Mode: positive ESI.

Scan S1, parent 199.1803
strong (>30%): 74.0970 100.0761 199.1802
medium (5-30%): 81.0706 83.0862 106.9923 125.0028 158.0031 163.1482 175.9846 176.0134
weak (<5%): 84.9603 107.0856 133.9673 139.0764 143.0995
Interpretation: Likely formula C11H22N2O ([M+H]+, ion C11H23N2O+). Likely class: Organic carbonic acids and derivatives. It comes off at 4.0 min.
Possible structures for C11H22N2O [M+H]+ (probability): 3-cyclohexyl-1,1-diethylurea, CCN(CC)C(=O)NC1CCCCC1 0.31; not listed 0.69
Fragment ions: 199.1802 C11H23N2O+ (precursor); 100.0761 C5H10NO+ (C6H13N lost); 83.0862 C6H11+; 81.0706 C6H9+; 74.0970 C4H12N+

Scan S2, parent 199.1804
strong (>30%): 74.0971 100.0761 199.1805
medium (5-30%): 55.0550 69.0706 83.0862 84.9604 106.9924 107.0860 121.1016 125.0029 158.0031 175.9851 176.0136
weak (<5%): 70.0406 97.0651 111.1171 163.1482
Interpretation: Likely formula C11H22N2O ([M+H]+, ion C11H23N2O+). Likely class: Organic carbonic acids and derivatives. It comes off at 4.1 min.
Possible structures for C11H22N2O [M+H]+ (probability): 3-cyclohexyl-1,1-diethylurea, CCN(CC)C(=O)NC1CCCCC1 0.31; not listed 0.69
Fragment ions: 199.1805 C11H23N2O+ (precursor); 121.1016 C9H13+ (C2H10N2O lost); 111.1171 C8H15+ (C3H8N2O lost); 107.0860 C8H11+ (C3H12N2O lost); 100.0761 C5H10NO+ (C6H13N lost); 97.0651 C6H9O+; 83.0862 C6H11+; 74.0971 C4H12N+; 69.0706 C5H9+; 55.0550 C4H7+

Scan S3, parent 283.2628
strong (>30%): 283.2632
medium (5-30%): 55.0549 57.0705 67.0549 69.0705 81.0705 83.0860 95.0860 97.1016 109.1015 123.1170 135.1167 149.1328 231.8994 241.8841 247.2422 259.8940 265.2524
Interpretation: Likely formula C18H34O2 ([M+H]+, ion C18H35O2+). It comes off at 4.2 min.
Fragment ions: 283.2632 C18H35O2+ (precursor); 265.2524 C18H33O+ (H2O lost); 247.2422 C18H31+ (2 H2O lost); 149.1328 C11H17+; 135.1167 C10H15+; 123.1170 C9H15+; 109.1015 C8H13+; 97.1016 C7H13+; 95.0860 C7H11+; 83.0860 C6H11+; 81.0705 C6H9+; 69.0705 C5H9+; 67.0549 C5H7+; 57.0705 C4H9+; 55.0549 C4H7+

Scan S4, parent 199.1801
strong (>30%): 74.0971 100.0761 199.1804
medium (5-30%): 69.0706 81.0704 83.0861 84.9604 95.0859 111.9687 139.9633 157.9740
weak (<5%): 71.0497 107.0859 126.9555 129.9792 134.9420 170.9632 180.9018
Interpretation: Likely formula C11H22N2O ([M+H]+, ion C11H23N2O+). It comes off at 4.3 min.
Possible structures for C11H22N2O [M+H]+ (probability): 3-cyclohexyl-1,1-diethylurea, CCN(CC)C(=O)NC1CCCCC1 0.29; not listed 0.71
Fragment ions: 199.1804 C11H23N2O+ (precursor); 107.0859 C8H11+ (C3H12N2O lost); 100.0761 C5H10NO+ (C6H13N lost); 95.0859 C7H11+; 83.0861 C6H11+; 81.0704 C6H9+; 74.0971 C4H12N+; 71.0497 C4H7O+; 69.0706 C5H9+

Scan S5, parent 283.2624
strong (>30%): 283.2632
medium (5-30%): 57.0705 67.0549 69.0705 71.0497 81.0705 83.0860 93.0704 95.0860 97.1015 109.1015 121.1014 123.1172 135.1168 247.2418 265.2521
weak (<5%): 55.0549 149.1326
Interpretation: Likely formula C18H34O2 ([M+H]+, ion C18H35O2+). It comes off at 4.4 min.
Fragment ions: 283.2632 C18H35O2+ (precursor); 247.2418 C18H31+ (2 H2O lost); 149.1326 C11H17+; 135.1168 C10H15+; 123.1172 C9H15+; 121.1014 C9H13+; 109.1015 C8H13+; 97.1015 C7H13+; 95.0860 C7H11+; 93.0704 C7H9+; 83.0860 C6H11+; 81.0705 C6H9+; 71.0497 C4H7O+; 69.0705 C5H9+; 67.0549 C5H7+; 57.0705 C4H9+; 55.0549 C4H7+

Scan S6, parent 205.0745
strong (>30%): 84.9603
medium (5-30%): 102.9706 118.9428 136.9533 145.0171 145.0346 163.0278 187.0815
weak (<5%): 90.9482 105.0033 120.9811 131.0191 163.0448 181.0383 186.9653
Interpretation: Not annotated. It comes off at 4.5 min.

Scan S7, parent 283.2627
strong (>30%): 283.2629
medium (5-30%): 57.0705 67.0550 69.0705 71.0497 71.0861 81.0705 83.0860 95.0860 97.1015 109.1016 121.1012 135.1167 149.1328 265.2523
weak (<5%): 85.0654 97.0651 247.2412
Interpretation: Likely formula C18H34O2 ([M+H]+, ion C18H35O2+). It comes off at 4.6 min.
Fragment ions: 283.2629 C18H35O2+ (precursor); 265.2523 C18H33O+ (H2O lost); 149.1328 C11H17+; 135.1167 C10H15+; 121.1012 C9H13+; 109.1016 C8H13+; 97.1015 C7H13+; 97.0651 C6H9O+; 95.0860 C7H11+; 85.0654 C5H9O+; 83.0860 C6H11+; 81.0705 C6H9+; 71.0861 C5H11+; 71.0497 C4H7O+; 69.0705 C5H9+; 67.0550 C5H7+; 57.0705 C4H9+

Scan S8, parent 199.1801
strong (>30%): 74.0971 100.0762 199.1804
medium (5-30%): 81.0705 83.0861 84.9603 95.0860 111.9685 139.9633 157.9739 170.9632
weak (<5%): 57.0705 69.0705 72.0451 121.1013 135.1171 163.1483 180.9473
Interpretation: Likely formula C11H22N2O ([M+H]+, ion C11H23N2O+). It comes off at 4.6 min.
Possible structures for C11H22N2O [M+H]+ (probability): 3-cyclohexyl-1,1-diethylurea, CCN(CC)C(=O)NC1CCCCC1 0.30; not listed 0.70
Fragment ions: 199.1804 C11H23N2O+ (precursor); 121.1013 C9H13+ (C2H10N2O lost); 100.0762 C5H10NO+ (C6H13N lost); 95.0860 C7H11+; 83.0861 C6H11+; 81.0705 C6H9+; 74.0971 C4H12N+; 72.0451 C3H6NO+; 69.0705 C5H9+

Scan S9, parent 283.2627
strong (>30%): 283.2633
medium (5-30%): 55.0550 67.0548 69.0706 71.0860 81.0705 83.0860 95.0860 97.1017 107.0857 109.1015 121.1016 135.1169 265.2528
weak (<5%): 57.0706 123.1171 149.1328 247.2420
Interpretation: Likely formula C18H34O2 ([M+H]+, ion C18H35O2+). It comes off at 4.7 min.
Fragment ions: 283.2633 C18H35O2+ (precursor); 265.2528 C18H33O+ (H2O lost); 247.2420 C18H31+ (2 H2O lost); 149.1328 C11H17+; 135.1169 C10H15+; 123.1171 C9H15+; 121.1016 C9H13+; 109.1015 C8H13+; 107.0857 C8H11+; 97.1017 C7H13+; 95.0860 C7H11+; 83.0860 C6H11+; 81.0705 C6H9+; 71.0860 C5H11+; 69.0706 C5H9+; 67.0548 C5H7+; 57.0706 C4H9+; 55.0550 C4H7+

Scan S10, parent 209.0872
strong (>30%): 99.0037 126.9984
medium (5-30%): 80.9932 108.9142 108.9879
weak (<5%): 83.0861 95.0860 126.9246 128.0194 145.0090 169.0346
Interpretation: No confident match or formula. It comes off at 4.8 min.

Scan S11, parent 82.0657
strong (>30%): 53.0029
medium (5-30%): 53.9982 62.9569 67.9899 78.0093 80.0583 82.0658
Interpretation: No annotation. It comes off at 4.9 min.

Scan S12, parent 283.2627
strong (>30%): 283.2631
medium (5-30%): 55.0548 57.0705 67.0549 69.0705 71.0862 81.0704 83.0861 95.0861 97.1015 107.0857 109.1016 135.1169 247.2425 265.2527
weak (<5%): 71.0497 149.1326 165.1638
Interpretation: Likely formula C18H34O2 ([M+H]+, ion C18H35O2+). It comes off at 4.9 min.
Fragment ions: 283.2631 C18H35O2+ (precursor); 265.2527 C18H33O+ (H2O lost); 247.2425 C18H31+ (2 H2O lost); 165.1638 C12H21+; 149.1326 C11H17+; 135.1169 C10H15+; 109.1016 C8H13+; 107.0857 C8H11+; 97.1015 C7H13+; 95.0861 C7H11+; 83.0861 C6H11+; 81.0704 C6H9+; 71.0862 C5H11+; 71.0497 C4H7O+; 69.0705 C5H9+; 67.0549 C5H7+; 57.0705 C4H9+; 55.0548 C4H7+

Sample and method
Acquired on: Q Exactive
Run type: blank
Method: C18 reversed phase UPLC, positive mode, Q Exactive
Study: Massive Cotton pos gutcontent faeces
